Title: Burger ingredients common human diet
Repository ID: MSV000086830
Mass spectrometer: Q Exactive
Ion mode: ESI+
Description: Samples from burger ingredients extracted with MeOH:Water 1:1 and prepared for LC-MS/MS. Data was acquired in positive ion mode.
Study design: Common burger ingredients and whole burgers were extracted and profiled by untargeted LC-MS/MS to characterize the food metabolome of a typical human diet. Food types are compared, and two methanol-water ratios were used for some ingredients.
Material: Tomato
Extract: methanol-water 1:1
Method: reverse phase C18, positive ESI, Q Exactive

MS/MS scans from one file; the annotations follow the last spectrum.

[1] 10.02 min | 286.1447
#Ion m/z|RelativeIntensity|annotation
69.0703|0.033|
81.0701|0.016|
83.0857|0.011|
84.0810|0.026|C5H10N+ tetrahydropyridinium (piperidine type)
86.0967|0.020|C5H12N+ (piece *N1CCCCC1)
95.0859|0.011|
112.0758|0.047|C6H10NO+ (piece *C(=O)N1CCCCC1)
115.0542|0.017|C9H7+
135.0441|0.138|C8H7O2+
143.0490|0.031|C10H7O+
171.0442|0.034|C11H7O2+
173.0600|0.029|C11H9O2+ (piece *C=CC=Cc1ccc2c(c1)OCO2)
201.0548|1.000|C12H9O3+ (piece *C(=O)C=CC=Cc1ccc2c(c1)OCO2)
226.1884|0.013|
251.2009|0.031|
286.1441|0.757|precursor
[2] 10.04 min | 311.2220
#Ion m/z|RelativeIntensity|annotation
67.0547|0.396|C5H7+
71.0859|0.165|C5H11+
81.0701|0.382|C6H9+
93.0701|0.320|C7H9+
95.0494|0.234|C6H7O+
95.0857|0.483|C7H11+
107.0856|0.191|C8H11+
109.1014|0.599|C8H13+
119.0857|0.223|C9H11+
121.1014|0.298|
123.0805|0.154|C8H11O+
125.0963|0.161|C8H13O+
133.1013|0.240|C10H13+
137.0966|0.188|C9H13O+
139.1120|0.414|C9H15O+
155.1069|0.307|C9H15O2+
163.1121|0.169|C11H15O+
173.1176|0.201|C9H17O3+
257.1902|0.162|C18H25O+ loss of 3 H2O
275.2011|0.670|C18H27O2+ loss of 2 H2O
293.2116|1.000|C18H29O3+ loss of H2O
311.2212|0.234|precursor
[3] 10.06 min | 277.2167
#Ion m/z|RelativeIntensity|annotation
67.0547|0.156|C5H7+
69.0703|0.096|C5H9+
71.0859|0.126|C5H11+
79.0545|0.161|C6H7+
81.0701|0.230|C6H9+
91.0543|0.095|C7H7+
93.0700|0.332|C7H9+
95.0857|0.186|C7H11+
105.0700|0.097|C8H9+
107.0857|0.230|C8H11+
109.1014|0.112|C8H13+
119.0858|0.116|C9H11+
121.1013|0.210|
133.1013|0.145|C10H13+
135.1170|0.218|C10H15+
147.1171|0.120|C11H15+
149.1328|0.135|C11H17+
151.1119|0.109|C10H15O+
161.1327|0.099|C12H17+
163.1119|0.116|C11H15O+
259.2063|0.127|C18H27O+ loss of H2O
277.2166|1.000|precursor
[4] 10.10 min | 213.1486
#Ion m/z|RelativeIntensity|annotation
55.0549|0.242|C4H7+
57.0705|0.190|C4H9+
67.0547|0.333|C5H7+
69.0339|1.000|C4H5O+
69.0703|0.414|C5H9+
79.0544|0.190|C6H7+
81.0702|0.640|C6H9+
83.0858|0.453|C6H11+
93.0700|0.528|C7H9+
95.0857|0.519|C7H11+
97.0650|0.282|C6H9O+
97.1013|0.426|C7H13+
107.0857|0.498|C8H11+
109.1014|0.272|C8H13+
111.0807|0.199|C7H11O+
121.1014|0.427|
125.0961|0.204|C8H13O+ loss of C4H8O2
135.1170|0.461|C10H15+ loss of C2H6O3
149.1328|0.640|C11H17+ loss of CH2O2 + H2O
177.1280|0.289|C12H17O+ loss of 2 H2O
177.1640|0.417|
195.1383|0.307|C12H19O2+ loss of H2O
[5] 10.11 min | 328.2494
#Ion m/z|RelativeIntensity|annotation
67.0547|0.394|C5H7+
79.0545|0.368|C6H7+
81.0701|0.415|C6H9+
83.0858|0.277|C6H11+
91.0543|0.313|C7H7+
93.0700|0.491|C7H9+
95.0856|0.431|C7H11+
97.1014|0.417|C7H13+
105.0701|0.270|C8H9+
107.0857|1.000|C8H11+
109.1013|0.418|C8H13+
119.0858|0.339|C9H11+
121.1014|0.363|
125.0962|0.416|C8H13O+
131.0856|0.240|C10H11+
133.1013|0.402|C10H13+
147.1174|0.232|C11H15+
155.1066|0.239|C9H15O2+
173.1176|0.230|C9H17O3+
189.1123|0.272|C9H17O4+
211.1339|0.324|C12H19O3+
275.2010|0.885|C18H27O2+ loss of 2 H2O + NH3
[6] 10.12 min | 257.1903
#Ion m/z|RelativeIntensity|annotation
67.0546|0.373|C5H7+
81.0701|0.352|C6H9+
91.0541|0.159|C7H7+
95.0856|0.258|C7H11+
117.0700|0.349|C9H9+
129.0699|0.398|C10H9+
131.0856|0.736|C10H11+
133.1013|0.163|C10H13+
141.0699|0.149|C11H9+
143.0856|0.227|C11H11+
145.1013|0.803|C11H13+
155.0855|0.152|C12H11+
157.1014|0.364|C12H13+
159.1171|0.764|C12H15+ loss of C6H10O
169.1012|0.254|C13H13+ loss of C5H12O
171.1171|0.562|C13H15+ loss of C5H10O
173.1326|0.449|C13H17+ loss of C5H8O
183.1171|0.610|C14H15+ loss of C4H10O
197.1325|0.400|C15H17+ loss of C3H8O
199.1480|0.150|C15H19+ loss of C3H6O
239.1799|0.792|C18H23+ loss of H2O
257.1899|1.000|precursor
[7] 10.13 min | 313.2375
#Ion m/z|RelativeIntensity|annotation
67.0547|0.454|C5H7+
69.0339|0.521|
71.0859|0.259|C5H11+
79.0545|0.260|C6H7+
81.0701|0.498|C6H9+
93.0700|0.498|C7H9+
95.0857|0.317|C7H11+
97.1014|0.335|C7H13+
107.0857|0.436|C8H11+
109.1014|0.596|C8H13+
121.1015|0.238|
125.0963|0.420|C8H13O+
135.1170|0.367|C10H15+
141.1276|0.394|C9H17O+
149.1327|0.687|C11H17+
151.1120|0.393|C10H15O+
155.1069|0.240|C9H15O2+
173.1177|0.292|
177.1275|0.313|
195.1383|0.952|
277.2168|1.000|C18H29O2+ loss of 2 H2O
295.2267|0.248|C18H31O3+ loss of H2O
[8] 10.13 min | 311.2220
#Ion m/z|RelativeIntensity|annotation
67.0546|0.285|C5H7+
79.0545|0.207|C6H7+
81.0701|0.430|C6H9+
91.0543|0.284|C7H7+
93.0701|0.314|C7H9+
95.0856|0.407|C7H11+
97.1013|0.215|C7H13+
105.0701|0.338|C8H9+
107.0857|0.495|C8H11+
109.1014|0.278|C8H13+
119.0857|0.329|C9H11+
121.1013|0.373|
125.0963|0.236|C8H13O+
131.0857|0.224|C10H11+
133.1013|0.469|C10H13+
139.1119|0.275|C9H15O+
145.1013|0.203|C11H13+
147.1169|0.202|C11H15+
159.1171|0.188|C12H15+
257.1902|0.181|C18H25O+ loss of 3 H2O
275.2010|1.000|C18H27O2+ loss of 2 H2O
293.2112|0.439|C18H29O3+ loss of H2O
[9] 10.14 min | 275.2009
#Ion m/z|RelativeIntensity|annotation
55.0548|0.119|C4H7+
67.0547|0.098|C5H7+
69.0703|0.076|C5H9+
79.0545|0.086|C6H7+
81.0702|0.160|C6H9+
91.0544|0.333|C7H7+
93.0700|0.117|C7H9+
95.0857|0.113|C7H11+
105.0700|0.479|C8H9+
107.0856|0.101|C8H11+
117.0700|0.079|C9H9+
119.0857|0.325|C9H11+
121.1013|0.070|
131.0857|0.208|C10H11+
133.1013|0.603|C10H13+
145.1014|0.210|C11H13+
147.1170|0.255|C11H15+
159.1171|0.129|C12H15+
173.1328|0.080|C13H17+
239.1798|0.088|C18H23+ loss of 2 H2O
257.1902|0.113|C18H25O+ loss of H2O
275.2010|1.000|precursor
[10] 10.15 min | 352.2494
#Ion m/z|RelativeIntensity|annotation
58.0657|0.535|C3H8N+
67.0547|0.214|C5H7+
79.0545|0.256|C6H7+
81.0702|0.249|C6H9+
93.0701|0.346|C7H9+
95.0857|0.201|C7H11+
100.0758|0.278|C5H10NO+
105.0701|0.192|C8H9+
107.0858|0.319|C8H11+
109.1011|0.170|C8H13+
111.0804|0.172|C7H11O+
119.0857|0.247|C9H11+
121.1013|0.475|
131.0856|0.264|C10H11+
133.1014|0.362|C10H13+
147.1171|0.184|C11H15+
154.1227|0.425|C9H16NO+
172.1335|0.267|C9H18NO2+
196.1330|0.178|C11H18NO2+
275.2010|0.977|C18H27O2+ loss of C2H7NO2
292.2286|0.243|C18H30NO2+ loss of C2H4O2
352.2499|1.000|precursor
[11] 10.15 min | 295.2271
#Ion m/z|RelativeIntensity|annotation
55.0548|0.135|C4H7+
67.0547|0.583|C5H7+
69.0703|0.106|C5H9+
71.0859|0.100|C5H11+
79.0545|0.154|C6H7+
81.0701|0.302|C6H9+
83.0858|0.155|C6H11+
93.0700|0.240|C7H9+
95.0857|0.219|C7H11+
97.1013|0.310|C7H13+
107.0856|0.321|C8H11+
109.1013|0.372|C8H13+
121.1013|0.195|
125.0962|0.304|C8H13O+
133.1012|0.127|C10H13+
135.1169|0.226|C10H15+
147.1170|0.127|C11H15+
149.1328|0.129|C11H17+
151.1119|0.148|C10H15O+
189.1124|0.146|
259.2060|0.183|C18H27O+ loss of 2 H2O
277.2166|1.000|C18H29O2+ loss of H2O
[12] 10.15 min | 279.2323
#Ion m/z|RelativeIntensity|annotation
67.0547|0.538|C5H7+
69.0703|0.107|C5H9+
71.0859|0.324|C5H11+
81.0701|0.866|C6H9+
83.0857|0.090|C6H11+
93.0701|0.126|C7H9+
95.0857|0.815|C7H11+
99.0806|0.217|C6H11O+
107.0856|0.127|C8H11+
109.1014|0.337|C8H13+
121.1013|0.149|
123.1170|0.214|C9H15+
133.1014|0.084|C10H13+
135.1169|0.130|C10H15+
137.1326|0.189|C10H17+
147.1171|0.226|C11H15+
149.1328|0.099|C11H17+
165.1277|0.129|C11H17O+
173.1328|0.118|
243.2114|0.112|C18H27+ loss of 2 H2O
261.2220|0.147|C18H29O+ loss of H2O
279.2322|1.000|precursor
[13] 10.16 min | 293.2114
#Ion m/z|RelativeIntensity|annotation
67.0546|0.282|C5H7+
79.0545|0.307|C6H7+
81.0701|0.323|C6H9+
83.0858|0.197|C6H11+
91.0543|0.302|C7H7+
93.0700|0.321|C7H9+
95.0856|0.357|C7H11+
97.1013|0.271|C7H13+
105.0700|0.386|C8H9+
107.0857|0.840|C8H11+
109.1013|0.261|C8H13+
119.0857|0.312|C9H11+
121.1013|0.450|
125.0962|0.248|C8H13O+
131.0856|0.276|C10H11+
133.1013|0.488|C10H13+
137.0962|0.298|C9H13O+
145.1013|0.213|C11H13+
147.1170|0.220|C11H15+
159.1169|0.194|C12H15+
275.2009|1.000|C18H27O2+ loss of H2O
293.2112|0.493|precursor
[14] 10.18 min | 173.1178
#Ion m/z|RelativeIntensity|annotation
55.0548|0.030|
59.0497|0.030|
67.0547|0.705|C5H7+
71.0495|0.044|C4H7O+
81.0702|0.047|C6H9+ loss of C3H8O3
83.0858|0.073|C6H11+ loss of C3H6O3
85.0650|0.025|
91.0545|0.038|
93.0701|0.025|
95.0857|0.067|C7H11+ loss of C2H6O3
100.1121|0.101|
109.1014|1.000|C8H13+ loss of CH2O2 + H2O
111.0806|0.033|
119.0857|0.086|C9H11+ loss of 3 H2O
122.0193|0.111|
128.1434|0.043|
131.0858|0.039|
132.0039|0.094|
137.0963|0.026|
150.0144|0.166|
155.1066|0.066|C9H15O2+ loss of H2O
173.1175|0.088|precursor
[15] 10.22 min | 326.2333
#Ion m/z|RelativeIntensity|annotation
55.0548|0.151|C4H7+
71.0859|0.097|C5H11+
81.0701|0.114|C6H9+
83.0858|0.248|C6H11+
93.0701|0.135|C7H9+
97.1015|0.151|C7H13+
107.0856|0.128|C8H11+
118.0653|0.084|C8H8N+
122.0602|0.109|C7H8NO+
125.0964|0.165|C8H13O+
132.0808|0.134|C9H10N+
133.1011|0.077|C10H13+
134.0963|0.114|C9H12N+
140.1072|0.336|C8H14NO+
147.1170|0.124|C11H15+
154.1228|0.177|C9H16NO+
157.1013|0.117|C12H13+
174.1281|0.337|C12H16N+
192.1386|0.188|C12H18NO+
220.1334|0.616|
238.1441|1.000|C13H20NO3+ loss of C5H12O
308.2228|0.361|C18H30NO3+ loss of H2O
[16] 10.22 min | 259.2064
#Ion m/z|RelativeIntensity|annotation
81.0701|0.160|C6H9+
91.0544|0.098|C7H7+
93.0701|0.111|C7H9+
95.0857|0.139|C7H11+
105.0701|0.373|C8H9+
117.0701|0.162|C9H9+
119.0859|0.175|C9H11+
129.0700|0.112|C10H9+
131.0851|0.163|C10H11+
133.1014|0.169|C10H13+
143.0854|0.251|C11H11+
145.1017|0.178|C11H13+
147.1169|0.404|C11H15+
157.1013|0.112|C12H13+
159.1174|0.102|C12H15+
161.1327|0.475|C12H17+ loss of C6H10O
171.1172|0.139|C13H15+ loss of C5H12O
173.1330|0.298|C13H17+ loss of C5H10O
185.1333|0.230|C14H17+ loss of C4H10O
199.1481|0.201|C15H19+ loss of C3H8O
241.1954|0.472|C18H25+ loss of H2O
259.2062|1.000|precursor
[17] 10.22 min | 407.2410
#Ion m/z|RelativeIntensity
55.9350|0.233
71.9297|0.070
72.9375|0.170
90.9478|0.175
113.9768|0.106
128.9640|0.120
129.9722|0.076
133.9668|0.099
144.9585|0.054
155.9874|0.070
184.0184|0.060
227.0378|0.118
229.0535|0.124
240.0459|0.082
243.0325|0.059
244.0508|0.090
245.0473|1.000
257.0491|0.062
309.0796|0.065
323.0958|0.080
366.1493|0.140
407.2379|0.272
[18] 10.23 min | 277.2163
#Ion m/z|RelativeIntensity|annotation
67.0547|0.169|C5H7+
69.0703|0.071|C5H9+
71.0859|0.057|C5H11+
79.0545|0.133|C6H7+
81.0701|0.172|C6H9+
83.0858|0.055|C6H11+
91.0544|0.057|C7H7+
93.0700|0.265|C7H9+
95.0856|0.127|C7H11+
105.0700|0.072|C8H9+
107.0857|0.189|C8H11+
109.1013|0.092|C8H13+
119.0857|0.076|C9H11+
121.1013|0.152|
133.1013|0.075|C10H13+
135.1169|0.193|C10H15+
147.1170|0.093|C11H15+
149.1327|0.117|C11H17+
161.1327|0.080|C12H17+
163.1484|0.055|C12H19+
259.2060|0.103|C18H27O+ loss of H2O
277.2166|1.000|precursor
[19] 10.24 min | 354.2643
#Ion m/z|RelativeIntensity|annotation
60.0448|0.120|C2H6NO+
67.0548|0.078|C5H7+
81.0703|0.076|C6H9+
93.0701|0.083|C7H9+
95.0857|0.077|C7H11+
107.0856|0.073|C8H11+
109.1016|0.144|C8H13+
113.0600|0.066|C6H9O2+
125.0962|0.116|C8H13O+
137.0962|0.124|C9H13O+
154.1228|1.000|C9H16NO+
167.1068|0.163|C10H15O2+
172.1334|0.733|C9H18NO2+
196.1333|0.332|C11H18NO2+
214.1444|0.083|C11H20NO3+
259.2050|0.068|
276.2327|0.114|C18H30NO+ loss of C2H6O3
277.2162|0.281|C18H29O2+ loss of C2H7NO2
294.2433|0.524|C18H32NO2+ loss of C2H4O2
308.2596|0.078|C19H34NO2+ loss of CH2O2
336.2545|0.088|C20H34NO3+ loss of H2O
354.2648|0.883|precursor
[20] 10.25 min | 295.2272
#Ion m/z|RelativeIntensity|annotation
55.0548|0.314|C4H7+
67.0547|0.809|C5H7+
69.0703|0.263|C5H9+
71.0859|0.378|C5H11+
79.0545|0.291|C6H7+
81.0701|0.673|C6H9+
83.0858|0.406|C6H11+
93.0700|0.463|C7H9+
95.0856|0.395|C7H11+
97.1013|0.686|C7H13+
99.0805|0.302|C6H11O+
107.0856|0.487|C8H11+
109.1013|0.385|C8H13+
121.1013|0.273|
125.0962|0.632|C8H13O+
133.1013|0.218|C10H13+
135.1170|0.255|C10H15+
147.1170|0.205|C11H15+
151.1119|0.263|C10H15O+
161.1327|0.209|C12H17+
189.1124|0.334|
277.2165|1.000|C18H29O2+ loss of H2O
[21] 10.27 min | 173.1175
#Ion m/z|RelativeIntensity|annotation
55.0548|0.040|C4H7+
59.0497|0.045|C3H7O+
67.0547|0.739|C5H7+
71.0495|0.023|
81.0700|0.081|C6H9+ loss of C3H8O3
83.0859|0.075|C6H11+ loss of C3H6O3
85.0649|0.027|
91.0543|0.038|
93.0700|0.020|
95.0857|0.061|C7H11+ loss of C2H6O3
100.1121|0.086|
109.1013|1.000|C8H13+ loss of CH2O2 + H2O
111.0807|0.041|C7H11O+ loss of C2H6O2
119.0858|0.067|C9H11+ loss of 3 H2O
122.0193|0.109|
128.1434|0.056|
131.0860|0.024|
132.0037|0.067|
137.0964|0.030|
150.0144|0.155|
155.1069|0.069|C9H15O2+ loss of H2O
173.1174|0.098|precursor
[22] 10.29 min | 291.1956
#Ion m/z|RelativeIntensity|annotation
67.0547|0.098|C5H7+
69.0703|0.051|C5H9+
79.0546|0.097|C6H7+
81.0701|0.098|C6H9+
93.0700|0.092|C7H9+
95.0493|0.080|C6H7O+
95.0857|0.136|C7H11+
97.0649|0.060|C6H9O+
105.0699|0.048|C8H9+
107.0854|0.050|C8H11+
109.0286|0.114|C6H5O2+
109.1013|0.089|C8H13+
119.0855|0.058|C9H11+
121.1014|0.051|
123.0806|0.071|C8H11O+
133.1012|0.049|C10H13+
137.0962|0.067|C9H13O+
151.0754|0.059|
193.1226|0.087|C12H17O2+ loss of C6H10O
263.2014|0.063|
273.1855|0.057|C18H25O2+ loss of H2O
291.1958|1.000|precursor
[23] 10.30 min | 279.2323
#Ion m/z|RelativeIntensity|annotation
67.0547|0.574|C5H7+
69.0703|0.121|C5H9+
71.0859|0.236|C5H11+
81.0702|0.879|C6H9+
83.0858|0.092|C6H11+
85.1014|0.226|C6H13+
93.0701|0.138|C7H9+
95.0857|0.799|C7H11+
99.0805|0.182|C6H11O+
107.0856|0.127|C8H11+
109.1014|0.325|C8H13+
113.0963|0.179|C7H13O+
121.1013|0.136|
123.1170|0.197|C9H15+
133.1013|0.136|C10H13+
135.1170|0.127|C10H15+
137.1327|0.159|C10H17+
147.1171|0.150|C11H15+
149.1326|0.112|C11H17+
173.1329|0.099|
261.2215|0.141|C18H29O+ loss of H2O
279.2323|1.000|precursor
[24] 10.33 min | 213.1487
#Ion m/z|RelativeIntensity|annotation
55.0548|0.143|C4H7+
67.0547|0.669|C5H7+
69.0704|0.189|C5H9+
71.0495|0.124|C4H7O+
79.0546|0.279|C6H7+
81.0702|1.000|C6H9+
83.0858|0.326|C6H11+
91.0543|0.157|C7H7+
93.0701|0.638|C7H9+
95.0856|0.345|C7H11+
97.0650|0.174|C6H9O+
107.0856|0.464|C8H11+
111.0808|0.117|C7H11O+
117.0701|0.116|C9H9+ loss of C3H12O3
121.1013|0.310|
131.0858|0.137|C10H11+ loss of C2H10O3
133.1014|0.257|C10H13+ loss of C2H8O3
135.1169|0.326|C10H15+ loss of C2H6O3
149.1328|0.689|C11H17+ loss of CH2O2 + H2O
159.1171|0.294|C12H15+ loss of 3 H2O
177.1278|0.129|C12H17O+ loss of 2 H2O
195.1381|0.151|C12H19O2+ loss of H2O
[25] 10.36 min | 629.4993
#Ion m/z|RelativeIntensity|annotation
67.0547|0.119|C5H7+
71.0859|0.118|C5H11+
81.0701|0.250|C6H9+
85.1014|0.135|C6H13+
95.0857|0.227|C7H11+
99.0806|0.102|C6H11O+
109.1013|0.092|C8H13+
113.0962|0.131|C7H13O+
121.1013|0.059|
123.1171|0.075|C9H15+
131.1068|0.041|C7H15O2+
133.1013|0.083|C10H13+
135.1168|0.046|C10H15+
137.1326|0.064|C10H17+
147.1169|0.094|C11H15+
149.1327|0.072|C11H17+
163.1483|0.060|C12H19+
165.1277|0.043|C11H17O+
243.2109|0.064|C18H27+
261.2216|0.100|C18H29O+
279.2322|1.000|C18H31O2+
297.2428|0.144|C18H33O3+

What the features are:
1 (286.1447): Piperine, C17H19NO3, [M+H]+, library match (level 2). SMILES O1COc2ccc(C=CC=CC(=O)N3CCCCC3)cc21
2 (311.2220): Composition C18H31O4+; not identified further.
3 (277.2167): Composition C18H29O2+; not identified further.
4 (213.1486): Composition C12H21O3+; not identified further.
5 (328.2494): C18H34NO4+; most likely C18H30O4 as [M+NH4]+. No structure assigned.
6 (257.1903): Composition C18H25O+; not identified further.
7 (313.2375): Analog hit: FA 18:3;O | [M+H]+ | delta +18.0106 | +H2O. Ion formula C18H33O4+. The link is tentative.
8 (311.2220): Composition C18H31O4+; not identified further. Likely class: Fatty Acyls.
9 (275.2009): Composition C18H27O2+; not identified further. Possibly formed in the source.
10 (352.2494): Formula only (level 4): ion C20H34NO4+; adduct uncertain.
11 (295.2271): Composition C18H31O3+; not identified further.
12 (279.2323): Composition C18H31O2+; not identified further. Likely class: Fatty Acyls.
13 (293.2114): Composition C18H29O3+; not identified further. Possibly formed in the source.
14 (173.1178): Composition C9H17O3+; not identified further.
15 (326.2333): C18H32NO4+; most likely C18H31NO4 as [M+H]+. No structure assigned.
16 (259.2064): Composition C18H27O+; not identified further.
17 (407.2410): No annotation.
18 (277.2163): Composition C18H29O2+; not identified further. Possibly formed in the source.
19 (354.2643): Composition C20H36NO4+; not identified further.
20 (295.2272): Composition C18H31O3+; not identified further.
21 (173.1175): Composition C9H17O3+; not identified further.
22 (291.1956): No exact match. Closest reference: FA 18:4 ([M+H]+ 277.2162), shifted by +13.9793 (+O -H2). Likely C18H26O3, observed as [M+H]+. Likely change: CH2 oxidized to a carbonyl. The link is tentative.
23 (279.2323): Composition C18H31O2+; not identified further.
24 (213.1487): Composition C12H21O3+; not identified further.
Possible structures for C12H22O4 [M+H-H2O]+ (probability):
Dodecanedioic acid, O=C(O)CCCCCCCCCCC(=O)O, p=13%
none of these, p=87%
25 (629.4993): Composition C36H69O8+; not identified further.
